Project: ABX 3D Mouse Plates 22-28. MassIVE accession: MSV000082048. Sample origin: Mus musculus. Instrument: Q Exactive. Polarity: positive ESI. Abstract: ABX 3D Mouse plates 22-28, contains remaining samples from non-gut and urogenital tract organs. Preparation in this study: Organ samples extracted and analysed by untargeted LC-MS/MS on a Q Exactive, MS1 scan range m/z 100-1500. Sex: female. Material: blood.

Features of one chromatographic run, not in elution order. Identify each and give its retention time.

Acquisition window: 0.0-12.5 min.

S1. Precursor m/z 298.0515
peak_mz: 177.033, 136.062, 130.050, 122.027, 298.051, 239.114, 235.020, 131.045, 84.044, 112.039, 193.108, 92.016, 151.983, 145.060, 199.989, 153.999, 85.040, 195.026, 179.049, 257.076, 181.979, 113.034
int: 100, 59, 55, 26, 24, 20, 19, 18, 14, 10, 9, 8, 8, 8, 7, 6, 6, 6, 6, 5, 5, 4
ann: C5H9N2O3S+, -, C5H8NO3+, C3H8NO2S+, C8H16N3O5S2+ (precursor), -, C7H11N2O3S2+, C4H7N2O3+, C4H6NO+, C5H6NO2+, -, C2H6NOS+, C3H6NO2S2+, C5H9N2O3+, -, C3H8NO2S2+, C3H5N2O+, C5H11N2O2S2+, C5H11N2O3S+, -, -, C4H5N2O2+
-> Cystinylglycine, NC(CSSCC(N)C(=O)NCC(=O)O)C(=O)O or a close isomer (C8H15N3O5S2, [M+H]+). Likely class: Carboxylic acids and derivatives. It comes off at 0.3 min.
Chance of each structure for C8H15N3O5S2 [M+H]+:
90% Cystinylglycine, NC(CSSCC(N)C(=O)NCC(=O)O)C(=O)O
10% none of these

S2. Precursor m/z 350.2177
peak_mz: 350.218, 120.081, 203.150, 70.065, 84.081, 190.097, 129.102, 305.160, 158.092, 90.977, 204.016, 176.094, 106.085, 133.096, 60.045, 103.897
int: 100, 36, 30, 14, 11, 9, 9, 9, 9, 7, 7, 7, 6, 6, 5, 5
ann: C17H28N5O3+ (precursor), C8H10N+, C8H19N4O2+, C4H8N+, C5H10N+, C10H12N3O+, C6H13N2O+, C15H21N4O3+, C6H12N3O2+, -, -, C10H12N2O+•, -, C5H13N2O2+, C2H6NO+, -
-> C17H28N5O3+; most likely C17H27N5O3 as [M+H]+. No structure assigned. Likely class: Carboxylic acids and derivatives. It comes off at 0.5 min.
Chance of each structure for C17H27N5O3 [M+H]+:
19% CN(C)C(=N)NCCCC(NC(=O)C(N)Cc1ccccc1)C(=O)O (in silico)
3% CN(C)C(=N)NCCCC(N)C(=O)NC(Cc1ccccc1)C(=O)O (in silico)
78% none of these

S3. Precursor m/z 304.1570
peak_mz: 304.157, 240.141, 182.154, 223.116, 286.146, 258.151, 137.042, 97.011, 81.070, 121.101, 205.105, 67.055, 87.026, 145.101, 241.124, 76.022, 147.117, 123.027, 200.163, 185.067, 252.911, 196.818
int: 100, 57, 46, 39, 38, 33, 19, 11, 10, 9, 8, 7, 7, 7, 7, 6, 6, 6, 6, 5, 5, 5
ann: C14H26NO4S+ (precursor), C13H22NOS+, C11H20NO+, -, C14H24NO3S+, -, C8H9S+, C5H5S+, C6H9+, C9H13+, C13H17S+, C5H7+, C4H7S+, C11H13+, C13H21O2S+, C2H6NS+, C11H15+, C7H7S+, -, -, -, -
-> C14H26NO4S+; most likely C14H25NO4S as [M+H]+. No structure assigned. Likely class: Carboxylic acids and derivatives. It comes off at 3.5 min.
Chance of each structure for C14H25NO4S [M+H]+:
15% O=C(O)CCCCCCCCCC1NC(C(=O)O)CS1 (in silico)
85% none of these

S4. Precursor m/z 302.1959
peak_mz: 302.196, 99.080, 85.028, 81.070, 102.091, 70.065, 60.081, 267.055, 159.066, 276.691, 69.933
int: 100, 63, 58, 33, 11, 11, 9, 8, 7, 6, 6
ann: C15H28NO5+ (precursor), C6H11O+, C4H5O2+, C6H9+, C5H12NO+, C4H8N+, C3H10N+, -, C7H11O4+, -, -
-> Fragments are those of a acylcarnitine. Mass fits CAR 8:1;O, C15H27NO5, as [M+H]+. It comes off at 2.5 min.

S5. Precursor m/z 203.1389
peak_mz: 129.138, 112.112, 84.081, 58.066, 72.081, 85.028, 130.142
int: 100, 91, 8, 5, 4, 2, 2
ann: C7H17N2+, C7H14N+, C5H10N+, C3H8N+, C4H10N+, -, -
-> Ion formula C9H19N2O3+; adduct and structure open. It comes off at 0.6 min.
